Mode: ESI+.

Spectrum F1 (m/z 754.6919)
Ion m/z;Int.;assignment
736.7139;52;
732.1118;33;
723.8139;30;
537.4863;346;
530.1697;27;
523.4716;345;C33H63O4+
509.4572;999;C32H61O4+
509.3872;49;
495.4411;583;C31H59O4+
481.4259;516;C30H57O4+
467.4105;159;C29H55O4+
211.2063;42;C14H27O+
184.0742;140;
129.9081;23;
100.0994;22;
72.9251;19;
68.0239;22;
Result: triacylglycerol; TG 43:0; C46H88O6; [M+NH4]+. Only the total of carbons and double bonds is known. It comes off at 22.2 min.

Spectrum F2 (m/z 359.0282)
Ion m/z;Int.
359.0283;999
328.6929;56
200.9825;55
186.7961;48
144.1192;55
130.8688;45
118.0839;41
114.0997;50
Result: No annotation. It comes off at 21.9 min.

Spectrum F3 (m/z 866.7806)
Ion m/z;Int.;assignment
723.8517;47;
690.8763;40;
593.5140;999;C37H69O5+
579.5316;54;
575.5025;711;
565.4813;44;
551.5027;927;C35H67O4+
504.8642;34;
498.9866;33;
467.3727;200;C28H51O5+
451.3787;170;C28H51O4+
390.2385;38;
337.2724;34;
313.2746;128;C19H37O3+
263.2360;229;
245.2248;41;
239.2363;58;
202.1351;29;
184.0743;190;
148.9286;30;
109.1021;29;
95.0862;32;
88.0602;27;
61.9720;25;
Result: Best ion formula, uncertain: C53H104NO7+. It comes off at 22.1 min.

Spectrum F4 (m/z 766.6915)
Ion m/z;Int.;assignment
657.0148;43;
577.5203;107;C37H69O4+
549.4890;543;C35H65O4+
535.4684;46;
523.4706;226;
521.4573;999;C33H61O4+
509.4608;47;
507.4427;122;C32H59O4+
495.4410;559;C31H59O4+
493.4262;489;C31H57O4+
467.4094;586;C29H55O4+
466.4736;32;
440.3164;36;
237.2215;46;C16H29O+
184.0738;156;
178.9621;35;
173.0667;31;
118.8825;31;
104.1079;61;
61.9437;27;
Result: Lipid: TG 44:1 (C47H88O6, [M+NH4]+). It comes off at 22.1 min.

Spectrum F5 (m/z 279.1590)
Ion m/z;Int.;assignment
182.1317;23;
149.0235;999;C8H5O3+
114.8706;22;
88.9445;23;
77.8763;19;
68.9463;21;
57.0709;151;C4H9+
Result: Likely formula C16H22O4 ([M+H]+, ion C16H23O4+). It comes off at 21.4 min.
Candidates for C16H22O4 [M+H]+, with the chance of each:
- Dibutyl phthalate, CCCCOC(=O)c1ccccc1C(=O)OCCCC (0.30)
- Diisobutyl phthalate, CC(C)COC(=O)c1ccccc1C(=O)OCC(C)C (0.16)
- MEHP, CCCCC(CC)COC(=O)c1ccccc1C(=O)O (0.06)
- something else (0.48)

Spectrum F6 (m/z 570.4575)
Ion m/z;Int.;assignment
483.3704;50;
371.2275;999;C16H35O9+
369.4293;47;
324.3946;56;
297.2786;62;C19H37O2+
265.1638;43;
251.7745;46;
239.9144;45;
221.1381;58;C10H21O5+
184.0744;256;
181.0021;41;
177.1128;315;C8H17O4+
133.0859;614;C6H13O3+
89.0604;330;C4H9O2+
Result: Likely formula C29H60O9 ([M+NH4]+, ion C29H64NO9+). It comes off at 20.9 min.
Candidates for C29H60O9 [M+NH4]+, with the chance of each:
- CCCCCCCCCCCC(C)OCCOCCOCCOCCOCCOCCOCCOCCO (0.23)
- CCCCCCCCCCCCCOCCOCCOCCOCCOCCOCCOCCOCCO (0.06)
- CCCCCCC(CCCCCC)OCCOCCOCCOCCOCCOCCOCCOCCO (in silico) (0.03)
- something else (0.68)

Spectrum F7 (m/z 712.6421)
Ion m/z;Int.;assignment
651.8906;86;
582.2739;90;
539.5598;71;
523.4711;106;
495.4431;999;C31H59O4+
474.4652;319;
467.4099;786;C29H55O4+
439.3791;861;C27H51O4+
411.3460;924;
367.3352;606;
249.7844;90;
184.0739;308;
101.9689;74;
76.0767;128;C3H10NO+
58.0659;53;C3H8N+
Result: Formula only (level 4): ion C43H86NO6+; adduct uncertain. It comes off at 21.8 min.

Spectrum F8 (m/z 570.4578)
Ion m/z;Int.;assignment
570.4562;56;C29H64NO9+ (precursor)
553.4294;52;
517.8427;43;
491.3447;51;
406.0825;41;
385.4340;48;
371.2274;999;C16H35O9+
221.1391;45;C10H21O5+
184.0741;256;
177.1122;422;C8H17O4+
152.9837;40;
133.0863;590;C6H13O3+
89.0604;373;C4H9O2+
72.9268;61;
51.0388;29;
Result: Likely formula C29H60O9 ([M+NH4]+, ion C29H64NO9+). It comes off at 22.0 min.
Candidates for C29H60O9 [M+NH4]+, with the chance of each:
- CCCCCCCCCCCC(C)OCCOCCOCCOCCOCCOCCOCCOCCO (0.23)
- CCCCCCCCCCCCCOCCOCCOCCOCCOCCOCCOCCOCCO (0.06)
- CCCCCCC(CCCCCC)OCCOCCOCCOCCOCCOCCOCCOCCO (in silico) (0.03)
- something else (0.68)

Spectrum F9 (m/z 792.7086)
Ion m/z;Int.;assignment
757.3107;51;
723.9126;59;
603.5351;261;C39H71O4+
575.5034;166;C37H67O4+
563.6216;39;
549.4871;237;C35H65O4+
547.4712;322;
535.4689;72;
533.4539;48;
521.4570;999;C33H61O4+
519.4446;177;
495.4385;161;
493.4283;269;
285.2439;37;
237.2211;70;C16H29O+
207.0358;38;
184.0732;326;
150.8840;30;
146.8816;36;
92.0715;48;C3H10NO2+
Result: Level 3: TG 46:2 | C49H90O6 | [M+NH4]+. It comes off at 22.2 min.

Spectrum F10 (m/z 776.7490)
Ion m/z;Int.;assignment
758.7392;179;C50H96NO3+
520.5090;31;
502.4988;418;C34H64NO+
355.0701;13;
280.2632;32;
264.2687;999;C18H34N+
256.2626;18;
247.2421;20;
184.0739;38;
76.0765;145;C3H10NO+
58.0660;30;
Result: Likely formula C50H97NO4 ([M+H]+, ion C50H98NO4+). Class: Fatty Acyls. It comes off at 22.0 min.
Candidates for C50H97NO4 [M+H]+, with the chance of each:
- CCCCCCCCCCCCCC=CC(O)C(COC(=O)CCCCCCCCCCCCCCC)NC(=O)CCCCCCCCCCCCCCC (0.46)
- CCCCCCCCCCCCCC=CC(O)C(CO)N(C(=O)CCCCCCCCCCCCCCC)C(=O)CCCCCCCCCCCCCCC (0.04)
- something else (0.50)

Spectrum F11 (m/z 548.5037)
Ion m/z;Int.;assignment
475.4152;53;C31H55O3+
419.3521;606;C27H47O3+
219.1744;22;
205.1226;54;C13H17O2+
167.0704;507;C9H11O3+
163.1118;44;C11H15O+
149.0599;999;C9H9O2+
107.0496;492;C7H7O+
85.1017;17;
71.0865;12;
70.9862;25;
57.0710;13;
Result: [M+NH4]+ of C35H62O3: Irganox 1076, CCCCCCCCCCCCCCCCCCOC(=O)CCc1cc(C(C)(C)C)c(O)c(C(C)(C)C)c1, or an isomer much like it. Class: Fatty Acyls. It comes off at 21.3 min.
Candidates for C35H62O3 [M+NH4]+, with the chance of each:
- Irganox 1076, CCCCCCCCCCCCCCCCCCOC(=O)CCc1cc(C(C)(C)C)c(O)c(C(C)(C)C)c1 (0.40)
- something else (0.60)

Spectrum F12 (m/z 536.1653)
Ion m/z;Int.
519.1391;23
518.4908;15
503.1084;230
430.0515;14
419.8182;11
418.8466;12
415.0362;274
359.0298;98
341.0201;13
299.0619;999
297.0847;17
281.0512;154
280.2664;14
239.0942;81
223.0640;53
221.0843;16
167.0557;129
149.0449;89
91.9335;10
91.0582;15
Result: Unknown. It comes off at 21.6 min.

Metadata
MS platform: Q Exactive
Run type: standard
Method: reverse phase LC, Q Exactive, positive mode
Material: lipid standard mix
Data set: MetaboLights MTBLS378 - GNPS FDR-controlled metabolite annotation for high-resolution imaging mass spectrometry imaging MS (LC-MS assay)
Tags: GNPS Metabolomics MetaboLights
Repository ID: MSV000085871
